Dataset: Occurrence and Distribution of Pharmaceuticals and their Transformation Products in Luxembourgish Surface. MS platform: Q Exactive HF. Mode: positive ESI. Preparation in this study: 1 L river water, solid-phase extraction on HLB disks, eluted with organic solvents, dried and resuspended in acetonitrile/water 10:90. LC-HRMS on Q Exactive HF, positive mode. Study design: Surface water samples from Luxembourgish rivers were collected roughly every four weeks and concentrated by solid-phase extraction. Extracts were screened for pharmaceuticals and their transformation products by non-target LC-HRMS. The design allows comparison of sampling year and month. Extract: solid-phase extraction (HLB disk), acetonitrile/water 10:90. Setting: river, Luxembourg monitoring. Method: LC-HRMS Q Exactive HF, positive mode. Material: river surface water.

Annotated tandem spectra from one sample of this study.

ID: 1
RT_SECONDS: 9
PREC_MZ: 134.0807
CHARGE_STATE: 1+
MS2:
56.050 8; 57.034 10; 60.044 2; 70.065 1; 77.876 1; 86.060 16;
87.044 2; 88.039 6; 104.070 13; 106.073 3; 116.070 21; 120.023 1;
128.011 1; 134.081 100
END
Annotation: Ion C5H12NO3+, likely [M+H]+ of C5H11NO3; structure open. (p = 0.95).
Chance of each structure for C5H11NO3 [M+H]+: [4-(hydroxymethyl)-1,3-oxazolidin-4-yl]methanol, OCC1(CO)COCN1: 18%; 6-amino-1,3-dioxepan-5-ol, NC1COCOCC1O: 5%; something else: 77%
Peak assignments: 56.050 = C3H6N+ (loss of C2H6O3); 57.034 = C3H5O+ (loss of C2H7NO2); 60.044 = C2H6NO+ (loss of C3H6O2); 70.065 = C4H8N+ (loss of CH2O2 + H2O); 86.060 = C4H8NO+ (loss of CH4O2); 87.044 = C4H7O2+ (loss of CH5NO); 88.039 = C3H6NO2+ (loss of C2H6O); 104.070 = C4H10NO2+ (loss of CH2O); 116.070 = C5H10NO2+ (loss of H2O); 134.081 = C5H12NO3+ (precursor)

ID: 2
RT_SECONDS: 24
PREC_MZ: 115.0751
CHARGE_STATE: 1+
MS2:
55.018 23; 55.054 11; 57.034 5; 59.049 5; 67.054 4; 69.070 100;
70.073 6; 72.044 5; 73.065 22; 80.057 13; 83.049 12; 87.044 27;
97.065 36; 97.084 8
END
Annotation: Ion C6H11O2+, likely [M+H]+ of C6H10O2; structure open. (p = 0.98).
Chance of each structure for C6H10O2 [M+H]+: Caprolactone, O=C1CCCCCO1: 26%; 3-hexenoic acid, CCC=CCC(=O)O: 9%; 5-Hexanolide, CC1CCCC(=O)O1: 4%; 4-Methyl-2-pentenoic acid, CC(C)C=CC(=O)O: 4%; something else: 57%
Peak assignments: 55.018 = C3H3O+ (loss of C3H8O); 55.054 = C4H7+ (loss of C2H4O2); 57.034 = C3H5O+ (loss of C3H6O); 59.049 = C3H7O+ (loss of C3H4O); 69.070 = C5H9+ (loss of CH2O2); 73.065 = C4H9O+ (loss of C2H2O); 83.049 = C5H7O+ (loss of CH4O); 87.044 = C4H7O2+ (loss of C2H4); 97.065 = C6H9O+ (loss of H2O)

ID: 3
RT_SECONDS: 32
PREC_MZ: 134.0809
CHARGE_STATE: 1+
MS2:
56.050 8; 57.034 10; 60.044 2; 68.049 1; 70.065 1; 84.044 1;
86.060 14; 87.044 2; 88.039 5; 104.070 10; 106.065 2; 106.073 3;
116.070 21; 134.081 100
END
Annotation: Ion C5H12NO3+, likely [M+H]+ of C5H11NO3; structure open. (p = 0.95).
Chance of each structure for C5H11NO3 [M+H]+: [4-(hydroxymethyl)-1,3-oxazolidin-4-yl]methanol, OCC1(CO)COCN1: 18%; 6-amino-1,3-dioxepan-5-ol, NC1COCOCC1O: 5%; something else: 77%
Peak assignments: 56.050 = C3H6N+ (loss of C2H6O3); 57.034 = C3H5O+ (loss of C2H7NO2); 60.044 = C2H6NO+ (loss of C3H6O2); 68.049 = C4H6N+ (loss of CH6O3); 70.065 = C4H8N+ (loss of CH2O2 + H2O); 84.044 = C4H6NO+ (loss of CH6O2); 86.060 = C4H8NO+ (loss of CH4O2); 87.044 = C4H7O2+ (loss of CH5NO); 88.039 = C3H6NO2+ (loss of C2H6O); 104.070 = C4H10NO2+ (loss of CH2O); 116.070 = C5H10NO2+ (loss of H2O); 134.081 = C5H12NO3+ (precursor)

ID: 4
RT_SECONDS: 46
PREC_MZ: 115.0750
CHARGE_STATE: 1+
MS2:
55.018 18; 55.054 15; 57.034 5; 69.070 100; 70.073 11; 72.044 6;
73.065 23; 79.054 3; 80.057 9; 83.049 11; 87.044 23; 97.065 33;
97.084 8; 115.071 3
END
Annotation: Ion C6H11O2+, likely [M+H]+ of C6H10O2; structure open. (p = 0.98).
Chance of each structure for C6H10O2 [M+H]+: Caprolactone, O=C1CCCCCO1: 26%; 3-hexenoic acid, CCC=CCC(=O)O: 9%; 5-Hexanolide, CC1CCCC(=O)O1: 4%; 4-Methyl-2-pentenoic acid, CC(C)C=CC(=O)O: 4%; something else: 57%
Peak assignments: 55.018 = C3H3O+ (loss of C3H8O); 55.054 = C4H7+ (loss of C2H4O2); 57.034 = C3H5O+ (loss of C3H6O); 69.070 = C5H9+ (loss of CH2O2); 73.065 = C4H9O+ (loss of C2H2O); 83.049 = C5H7O+ (loss of CH4O); 87.044 = C4H7O2+ (loss of C2H4); 97.065 = C6H9O+ (loss of H2O)

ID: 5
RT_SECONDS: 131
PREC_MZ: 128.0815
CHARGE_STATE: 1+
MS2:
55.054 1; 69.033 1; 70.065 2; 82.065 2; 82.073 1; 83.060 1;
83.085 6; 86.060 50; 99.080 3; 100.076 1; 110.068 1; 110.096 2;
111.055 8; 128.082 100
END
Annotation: Composition C5H10N3O+; not identified further. (p = 1.00).
Peak assignments: 70.065 = C4H8N+ (loss of CH2N2O); 86.060 = C4H8NO+ (loss of CH2N2); 111.055 = C5H7N2O+ (loss of NH3); 128.082 = C5H10N3O+ (precursor)

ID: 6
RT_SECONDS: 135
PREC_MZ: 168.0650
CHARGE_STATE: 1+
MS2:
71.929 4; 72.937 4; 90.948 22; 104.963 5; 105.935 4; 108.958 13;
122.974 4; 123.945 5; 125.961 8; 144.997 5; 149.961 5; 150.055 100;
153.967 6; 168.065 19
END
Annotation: Ion C8H10NO3+, likely [M+H]+ of C8H9NO3; structure open. (p = 0.99).
Peak assignments: 150.055 = C8H8NO2+ (loss of H2O); 168.065 = C8H10NO3+ (precursor)

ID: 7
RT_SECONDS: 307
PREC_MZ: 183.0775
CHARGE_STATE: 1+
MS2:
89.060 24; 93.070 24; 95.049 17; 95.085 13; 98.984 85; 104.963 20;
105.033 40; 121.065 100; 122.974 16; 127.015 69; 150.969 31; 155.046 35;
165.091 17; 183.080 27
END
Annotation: Composition C11H12NaO+; not identified further. Another ion of the same compound would help confirm this. (p = 0.93).
Peak assignments: 93.070 = C7H9+ (loss of C4H3NaO); 95.049 = C6H7O+ (loss of C5H5Na); 95.085 = C7H11+ (loss of C4HNaO); 105.033 = C7H5O+ (loss of C4H7Na); 121.065 = C8H9O+ (loss of C3H3Na); 127.015 = C7H4NaO+ (loss of C4H8); 155.046 = C9H8NaO+ (loss of C2H4); 183.080 = C11H12NaO+ (precursor)

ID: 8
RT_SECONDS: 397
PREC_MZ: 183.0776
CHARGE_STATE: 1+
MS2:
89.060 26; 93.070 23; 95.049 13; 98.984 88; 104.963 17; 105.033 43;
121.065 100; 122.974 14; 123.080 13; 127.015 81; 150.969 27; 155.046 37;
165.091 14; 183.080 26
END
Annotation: Composition C11H12NaO+; not identified further. Another ion of the same compound would help confirm this. (p = 0.95).
Peak assignments: 93.070 = C7H9+ (loss of C4H3NaO); 95.049 = C6H7O+ (loss of C5H5Na); 105.033 = C7H5O+ (loss of C4H7Na); 121.065 = C8H9O+ (loss of C3H3Na); 123.080 = C8H11O+ (loss of C3HNa); 127.015 = C7H4NaO+ (loss of C4H8); 155.046 = C9H8NaO+ (loss of C2H4); 183.080 = C11H12NaO+ (precursor)

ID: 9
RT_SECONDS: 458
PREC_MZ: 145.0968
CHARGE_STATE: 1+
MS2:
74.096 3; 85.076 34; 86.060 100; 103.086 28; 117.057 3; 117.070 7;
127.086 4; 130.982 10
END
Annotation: Ion C6H13N2O2+, likely [M+H]+ of C6H12N2O2; structure open. Likely class: Carboxylic acids and derivatives. (p = 0.96).
Chance of each structure for C6H12N2O2 [M+H]+: N,N'-Diacetylethylenediamine, CC(=O)NCCNC(C)=O: 39%; something else: 61%
Peak assignments: 85.076 = C4H9N2+ (loss of C2H4O2); 86.060 = C4H8NO+ (loss of C2H5NO); 103.086 = C4H11N2O+ (loss of C2H2O); 127.086 = C6H11N2O+ (loss of H2O)

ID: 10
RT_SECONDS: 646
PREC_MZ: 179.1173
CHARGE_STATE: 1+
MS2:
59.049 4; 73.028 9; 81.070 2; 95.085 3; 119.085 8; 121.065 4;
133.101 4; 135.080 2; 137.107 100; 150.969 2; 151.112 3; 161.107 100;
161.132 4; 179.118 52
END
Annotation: Composition C10H15N2O+; not identified further. Likely class: Benzene and substituted derivatives. (p = 1.00).
Peak assignments: 59.049 = C3H7O+; 119.085 = C9H11+ (loss of CH4N2O); 137.107 = C8H13N2+ (loss of C2H2O); 161.107 = C10H13N2+ (loss of H2O); 179.118 = C10H15N2O+ (precursor)

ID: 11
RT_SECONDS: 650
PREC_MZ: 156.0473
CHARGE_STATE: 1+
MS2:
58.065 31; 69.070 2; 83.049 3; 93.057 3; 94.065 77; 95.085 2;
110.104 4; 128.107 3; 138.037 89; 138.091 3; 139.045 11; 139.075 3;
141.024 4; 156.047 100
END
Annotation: Ion C7H10NOS+, likely [M+H]+ of C7H9NOS; structure open. (p = 0.87).
Chance of each structure for C7H9NOS [M+H]+: N-(2-methylsulfanylphenyl)hydroxylamine, CSc1ccccc1NO: 34%; 2-methylsulfinylaniline, CS(=O)c1ccccc1N: 4%; something else: 62%
Peak assignments: 58.065 = C3H8N+ (loss of C4H2OS); 94.065 = C6H8N+ (loss of CH2OS); 138.037 = C7H8NS+ (loss of H2O); 139.045 = C7H9NS+•; 156.047 = C7H10NOS+ (precursor)

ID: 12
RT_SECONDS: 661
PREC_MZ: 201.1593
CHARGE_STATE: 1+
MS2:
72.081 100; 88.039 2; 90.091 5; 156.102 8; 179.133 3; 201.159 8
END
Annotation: Composition C10H21N2O2+; not identified further. (p = 0.99).
Peak assignments: 72.081 = C4H10N+; 90.091 = C4H12NO+; 156.102 = C8H14NO2+ (loss of C2H7N); 201.159 = C10H21N2O2+ (precursor)

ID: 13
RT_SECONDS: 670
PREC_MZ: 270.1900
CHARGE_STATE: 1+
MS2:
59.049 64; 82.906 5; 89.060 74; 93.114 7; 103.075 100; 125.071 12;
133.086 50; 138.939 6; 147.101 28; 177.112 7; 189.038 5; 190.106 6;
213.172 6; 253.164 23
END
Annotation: 2,5,8,11,14-Pentaoxahexadecan-16-ol, COCCOCCOCCOCCOCCO; C11H24O6, [M+NH4]+. No standard was run. Likely class: Organooxygen compounds. (p = 0.91).
Chance of each structure for C11H24O6 [M+NH4]+: 2,5,8,11,14-Pentaoxahexadecan-16-ol, COCCOCCOCCOCCOCCO: 91%; something else: 9%
Peak assignments: 59.049 = C3H7O+; 89.060 = C4H9O2+; 103.075 = C5H11O2+ (*CCOCCOC); 133.086 = C6H13O3+; 147.101 = C7H15O3+ (*CCOCCOCCOC); 177.112 = C8H17O4+ (loss of C3H11NO2); 190.106 = C8H16NO4+ (loss of C3H12O2); 253.164 = C11H25O6+ (loss of NH3)

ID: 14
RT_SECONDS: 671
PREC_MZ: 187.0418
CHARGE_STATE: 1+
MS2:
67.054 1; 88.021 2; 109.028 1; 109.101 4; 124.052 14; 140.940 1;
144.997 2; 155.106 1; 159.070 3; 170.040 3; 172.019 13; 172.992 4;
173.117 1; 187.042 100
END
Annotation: Ion C8H11O3S+, likely [M+H]+ of C8H10O3S; structure open. (p = 0.90).
Chance of each structure for C8H10O3S [M+H]+: COc1cc([S+](C)[O-])ccc1O (in silico): 11%; something else: 89%
Peak assignments: 67.054 = C5H7+; 109.028 = C6H5O2+ (loss of C2H6OS); 124.052 = C7H8O2+•; 170.040 = C8H10O2S+•; 172.019 = C7H8O3S+•; 187.042 = C8H11O3S+ (precursor)

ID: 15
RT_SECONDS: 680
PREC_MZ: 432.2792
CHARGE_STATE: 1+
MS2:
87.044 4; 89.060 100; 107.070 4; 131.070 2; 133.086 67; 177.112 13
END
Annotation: Nonaethylene glycol, OCCOCCOCCOCCOCCOCCOCCOCCOCCO or a close isomer (C18H38O10, [M+NH4]+). Likely class: Organooxygen compounds. (p = 0.93).
Chance of each structure for C18H38O10 [M+NH4]+: Nonaethylene glycol, OCCOCCOCCOCCOCCOCCOCCOCCOCCO: 44%; something else: 56%
Peak assignments: 87.044 = C4H7O2+; 89.060 = C4H9O2+; 107.070 = C4H11O3+; 133.086 = C6H13O3+; 177.112 = C8H17O4+

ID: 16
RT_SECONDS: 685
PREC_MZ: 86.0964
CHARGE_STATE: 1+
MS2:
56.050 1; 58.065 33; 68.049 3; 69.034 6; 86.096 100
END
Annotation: Composition C5H12N+; not identified further. May be an in-source fragment. (p = 1.00).
Peak assignments: 58.065 = C3H8N+ (loss of C2H4); 86.096 = C5H12N+ (precursor)

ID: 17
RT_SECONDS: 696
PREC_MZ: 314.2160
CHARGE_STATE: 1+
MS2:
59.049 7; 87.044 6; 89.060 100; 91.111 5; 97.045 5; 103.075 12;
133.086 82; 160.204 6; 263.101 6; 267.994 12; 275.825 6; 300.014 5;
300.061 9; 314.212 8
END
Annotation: Ion C13H32NO7+, likely [M+NH4]+ of C13H28O7; structure open. Likely class: Organooxygen compounds. (p = 0.97).
Chance of each structure for C13H28O7 [M+NH4]+: hexaethylene glycol monomethyl ether, COCCOCCOCCOCCOCCOCCO: 50%; OCCCOCCOCCOCCOCCOCCO: 5%; something else: 45%
Peak assignments: 59.049 = C3H7O+; 87.044 = C4H7O2+; 89.060 = C4H9O2+; 103.075 = C5H11O2+; 133.086 = C6H13O3+

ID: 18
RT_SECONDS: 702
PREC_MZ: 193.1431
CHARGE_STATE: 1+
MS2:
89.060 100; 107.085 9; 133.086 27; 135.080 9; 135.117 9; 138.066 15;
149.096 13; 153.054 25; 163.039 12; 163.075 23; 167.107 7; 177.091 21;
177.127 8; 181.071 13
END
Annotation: Ion C9H21O4+, likely [M+H]+ of C9H20O4; structure open. (p = 0.92).
Peak assignments: 89.060 = C4H9O2+; 107.085 = C8H11+ (loss of CH10O4); 133.086 = C6H13O3+ (loss of C3H8O)

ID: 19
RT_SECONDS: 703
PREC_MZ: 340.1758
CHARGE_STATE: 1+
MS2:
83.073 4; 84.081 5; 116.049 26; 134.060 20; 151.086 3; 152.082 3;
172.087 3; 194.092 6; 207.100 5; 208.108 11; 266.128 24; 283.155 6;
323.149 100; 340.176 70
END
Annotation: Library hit: Alogliptin; C18H21N5O2; [M+H]+; Cn1c(=O)cc(N2CCCC(N)C2)n(Cc2ccccc2C#N)c1=O. (Benzenoids > Benzene and substituted derivatives).
Peak assignments: 84.081 = C5H10N+ tetrahydropyridinium (piperidine type); 116.049 = C8H6N+ (*Cc1ccccc1C#N); 134.060 = C8H8NO+; 151.086 = C8H11N2O+; 152.082 = C7H10N3O+; 172.087 = C10H10N3+; 194.092 = C9H12N3O2+; 208.108 = C10H14N3O2+; 266.128 = C16H16N3O+ (loss of C2H6N2O); 283.155 = C16H19N4O+ (loss of C2H3NO); 323.149 = C18H19N4O2+ (loss of NH3); 340.176 = C18H22N5O2+ (precursor)

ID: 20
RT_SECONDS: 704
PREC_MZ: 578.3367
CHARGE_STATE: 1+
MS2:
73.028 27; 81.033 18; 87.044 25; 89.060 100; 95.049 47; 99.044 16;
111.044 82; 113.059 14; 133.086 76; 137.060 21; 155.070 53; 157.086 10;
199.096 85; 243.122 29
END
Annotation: Ion C24H52NO14+, likely [M+NH4]+ of C24H48O14; structure open. Likely class: Organooxygen compounds. (p = 0.93).
Peak assignments: 73.028 = C3H5O2+; 81.033 = C5H5O+; 87.044 = C4H7O2+; 89.060 = C4H9O2+; 95.049 = C6H7O+; 99.044 = C5H7O2+; 111.044 = C6H7O2+; 113.059 = C6H9O2+; 133.086 = C6H13O3+; 137.060 = C8H9O2+; 155.070 = C8H11O3+; 157.086 = C8H13O3+; 199.096 = C10H15O4+; 243.122 = C12H19O5+

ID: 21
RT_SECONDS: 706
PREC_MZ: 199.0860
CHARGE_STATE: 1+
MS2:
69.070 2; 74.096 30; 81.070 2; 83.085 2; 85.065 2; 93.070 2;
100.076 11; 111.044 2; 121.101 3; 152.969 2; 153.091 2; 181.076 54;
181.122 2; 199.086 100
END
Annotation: Ion C12H11N2O+, likely [M+H]+ of C12H10N2O; structure open. (p = 0.93).
Chance of each structure for C12H10N2O [M+H]+: OCc1nccc2c1[nH]c1ccccc12: 18%; 9H-pyrido[3,4-b]indol-3-ylmethanol, OCc1cc2c(cn1)[nH]c1ccccc12: 9%; something else: 73%
Peak assignments: 181.076 = C12H9N2+ (loss of H2O); 199.086 = C12H11N2O+ (precursor)

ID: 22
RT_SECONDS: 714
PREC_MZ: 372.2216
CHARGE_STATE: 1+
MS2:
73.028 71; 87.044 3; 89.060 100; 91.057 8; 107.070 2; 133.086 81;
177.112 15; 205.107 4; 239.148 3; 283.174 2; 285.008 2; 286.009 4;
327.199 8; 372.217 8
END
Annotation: Ion C15H34NO9+, likely [M+NH4]+ of C15H30O9; structure open. Likely class: Carboxylic acids and derivatives. (p = 0.98).
Chance of each structure for C15H30O9 [M+NH4]+: O=COCCOCCOCCOCCOCCOCCOCCO (in silico): 22%; O=C(O)CCOCCOCCOCCOCCOCCOCCO: 5%; something else: 73%
Peak assignments: 73.028 = C3H5O2+; 89.060 = C4H9O2+; 133.086 = C6H13O3+; 177.112 = C8H17O4+; 327.199 = C14H31O8+ (loss of CH3NO)

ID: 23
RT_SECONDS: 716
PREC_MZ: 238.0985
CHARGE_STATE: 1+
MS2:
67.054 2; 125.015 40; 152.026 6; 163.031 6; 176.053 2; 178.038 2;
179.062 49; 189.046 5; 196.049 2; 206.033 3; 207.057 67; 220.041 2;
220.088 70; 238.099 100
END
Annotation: Ketamine, CNC1(c2ccccc2Cl)CCCCC1=O; C13H16ClNO, [M+H]+. No standard was run. Likely class: Benzene and substituted derivatives. (p = 0.93).
Chance of each structure for C13H16ClNO [M+H]+: Ketamine, CNC1(c2ccccc2Cl)CCCCC1=O: 93%; something else: 7%
Peak assignments: 125.015 = C7H6Cl+ chlorobenzyl; 152.026 = C8H7ClN+ (loss of C5H10O); 163.031 = C10H8Cl+ (loss of C3H9NO); 179.062 = C11H12Cl+ (loss of C2H5NO); 189.046 = C12H10Cl+ (loss of CH7NO); 207.057 = C12H12ClO+ (loss of CH5N); 220.088 = C13H15ClN+ (loss of H2O); 238.099 = C13H17ClNO+ (precursor)

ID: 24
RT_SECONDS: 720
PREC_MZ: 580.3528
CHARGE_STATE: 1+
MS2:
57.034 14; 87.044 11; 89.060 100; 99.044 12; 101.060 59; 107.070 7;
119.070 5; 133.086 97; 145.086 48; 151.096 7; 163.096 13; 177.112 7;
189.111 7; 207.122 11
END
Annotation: Ion C24H54NO14+, likely [M+NH4]+ of C24H50O14; structure open. (p = 0.99).
Chance of each structure for C24H50O14 [M+NH4]+: OCCOCCOCCOCCOCC(O)COCCOCC(O)COCCOCCOCCOCCO (in silico): 12%; something else: 88%
Peak assignments: 57.034 = C3H5O+; 87.044 = C4H7O2+; 89.060 = C4H9O2+; 99.044 = C5H7O2+; 101.060 = C5H9O2+; 107.070 = C4H11O3+; 119.070 = C5H11O3+; 133.086 = C6H13O3+; 145.086 = C7H13O3+; 151.096 = C6H15O4+; 163.096 = C7H15O4+; 177.112 = C8H17O4+; 189.111 = C9H17O4+; 207.122 = C9H19O5+

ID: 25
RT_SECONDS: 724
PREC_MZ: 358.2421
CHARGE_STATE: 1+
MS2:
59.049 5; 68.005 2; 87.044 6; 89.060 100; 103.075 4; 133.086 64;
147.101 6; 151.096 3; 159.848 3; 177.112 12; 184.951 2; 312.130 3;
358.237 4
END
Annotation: Ion C15H36NO8+, likely [M+NH4]+ of C15H32O8; structure open. Likely class: Organooxygen compounds. (p = 0.98).
Chance of each structure for C15H32O8 [M+NH4]+: COCCOCCOCCOCCOCCOCCOCCO: 30%; OCCCOCCOCCOCCOCCOCCOCCO: 19%; CC(O)COCCOCCOCCOCCOCCOCCO: 17%; CC(CO)OCCOCCOCCOCCOCCOCCO (in silico): 3%; something else: 31%
Peak assignments: 59.049 = C3H7O+; 87.044 = C4H7O2+; 89.060 = C4H9O2+; 133.086 = C6H13O3+; 147.101 = C7H15O3+; 177.112 = C8H17O4+

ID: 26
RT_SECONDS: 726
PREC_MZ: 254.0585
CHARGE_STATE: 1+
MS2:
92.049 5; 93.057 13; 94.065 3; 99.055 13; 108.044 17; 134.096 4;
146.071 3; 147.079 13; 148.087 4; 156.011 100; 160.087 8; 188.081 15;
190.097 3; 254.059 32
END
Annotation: Ion C10H12N3O3S+, likely [M+H]+ of C10H11N3O3S; structure open. Likely class: Benzene and substituted derivatives. (p = 1.00).
Peak assignments: 92.049 = C6H6N+; 93.057 = C6H7N+•; 99.055 = C4H7N2O+; 108.044 = C6H6NO+; 134.096 = C9H12N+; 147.079 = C8H9N3+•; 156.011 = C6H6NO2S+ (loss of C4H6N2O); 160.087 = C9H10N3+ (loss of CH2O3S); 188.081 = C10H10N3O+ (loss of H2O2S); 254.059 = C10H12N3O3S+ (precursor)

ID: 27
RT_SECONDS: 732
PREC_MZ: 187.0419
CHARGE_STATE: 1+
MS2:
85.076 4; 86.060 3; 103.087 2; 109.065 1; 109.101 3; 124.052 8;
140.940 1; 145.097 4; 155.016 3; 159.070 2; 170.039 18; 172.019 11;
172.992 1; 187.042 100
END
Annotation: Ion C8H11O3S+, likely [M+H]+ of C8H10O3S; structure open. (p = 0.94).
Chance of each structure for C8H10O3S [M+H]+: COc1cc([S+](C)[O-])ccc1O (in silico): 11%; something else: 89%
Peak assignments: 109.065 = C7H9O+ (loss of CH2O2S); 124.052 = C7H8O2+•; 155.016 = C7H7O2S+ (loss of CH4O); 170.039 = C8H10O2S+•; 172.019 = C7H8O3S+•; 187.042 = C8H11O3S+ (precursor)

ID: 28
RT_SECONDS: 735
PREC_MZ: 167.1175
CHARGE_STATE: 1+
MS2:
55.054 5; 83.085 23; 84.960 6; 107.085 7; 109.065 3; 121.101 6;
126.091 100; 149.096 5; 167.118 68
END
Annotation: Composition C9H15N2O+; not identified further. (p = 1.00).
Peak assignments: 55.054 = C4H7+; 83.085 = C6H11+ (loss of C3H4N2O); 107.085 = C8H11+ (loss of CH4N2O); 126.091 = C7H12NO+ (loss of C2H3N); 167.118 = C9H15N2O+ (precursor)

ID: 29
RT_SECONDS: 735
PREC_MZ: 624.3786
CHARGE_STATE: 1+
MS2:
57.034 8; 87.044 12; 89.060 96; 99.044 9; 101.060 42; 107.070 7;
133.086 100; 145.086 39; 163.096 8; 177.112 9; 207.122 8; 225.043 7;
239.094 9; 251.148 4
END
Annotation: Ion C26H58NO15+, likely [M+NH4]+ of C26H54O15; structure open. (p = 0.96).
Peak assignments: 57.034 = C3H5O+; 87.044 = C4H7O2+; 89.060 = C4H9O2+; 99.044 = C5H7O2+; 101.060 = C5H9O2+; 107.070 = C4H11O3+; 133.086 = C6H13O3+; 145.086 = C7H13O3+; 163.096 = C7H15O4+; 177.112 = C8H17O4+; 207.122 = C9H19O5+; 251.148 = C11H23O6+

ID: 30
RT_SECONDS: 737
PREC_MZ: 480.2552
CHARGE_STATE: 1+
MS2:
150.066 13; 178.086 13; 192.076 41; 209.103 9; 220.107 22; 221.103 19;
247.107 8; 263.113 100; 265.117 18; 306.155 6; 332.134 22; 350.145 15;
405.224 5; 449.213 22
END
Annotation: Not annotated.

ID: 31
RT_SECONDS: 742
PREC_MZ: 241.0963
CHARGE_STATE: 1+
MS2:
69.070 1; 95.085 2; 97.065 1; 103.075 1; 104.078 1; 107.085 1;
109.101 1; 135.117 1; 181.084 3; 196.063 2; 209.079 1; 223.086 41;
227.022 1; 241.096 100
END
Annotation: Ion formula probably C14H13N2O2+. (p = 0.67).
Peak assignments: 223.086 = C14H11N2O+ (loss of H2O); 241.096 = C14H13N2O2+ (precursor)

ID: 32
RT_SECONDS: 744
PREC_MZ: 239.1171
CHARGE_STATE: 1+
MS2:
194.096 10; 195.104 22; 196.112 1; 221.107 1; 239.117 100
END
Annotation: Ion C15H15N2O+, likely [M+H]+ of C15H14N2O; structure open. (p = 0.97).
Chance of each structure for C15H14N2O [M+H]+: O=CNN1c2ccccc2CCc2ccccc21 (in silico): 12%; 9-ethyl-3-carbazolecarboxaldehyde oxime, CCn1c2ccccc2c2cc(C=NO)ccc21: 7%; something else: 81%
Peak assignments: 194.096 = C14H12N+ (loss of CH3NO); 195.104 = C14H13N+•; 221.107 = C15H13N2+ (loss of H2O); 239.117 = C15H15N2O+ (precursor)

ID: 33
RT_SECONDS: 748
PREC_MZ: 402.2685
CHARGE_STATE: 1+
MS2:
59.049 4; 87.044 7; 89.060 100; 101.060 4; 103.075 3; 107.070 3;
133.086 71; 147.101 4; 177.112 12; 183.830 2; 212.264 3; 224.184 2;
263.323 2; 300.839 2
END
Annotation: Ion C17H40NO9+, likely [M+NH4]+ of C17H36O9; structure open. Likely class: Organooxygen compounds. (p = 0.98).
Chance of each structure for C17H36O9 [M+NH4]+: COCCOCCOCCOCCOCCOCCOCCOCCO: 23%; OCCOCCOCCOCCCOCCOCCOCCOCCO (in silico): 6%; OCCOCCOCCCOCCOCCOCCOCCOCCO (in silico): 3%; something else: 68%
Peak assignments: 59.049 = C3H7O+; 87.044 = C4H7O2+; 89.060 = C4H9O2+; 133.086 = C6H13O3+; 147.101 = C7H15O3+; 177.112 = C8H17O4+
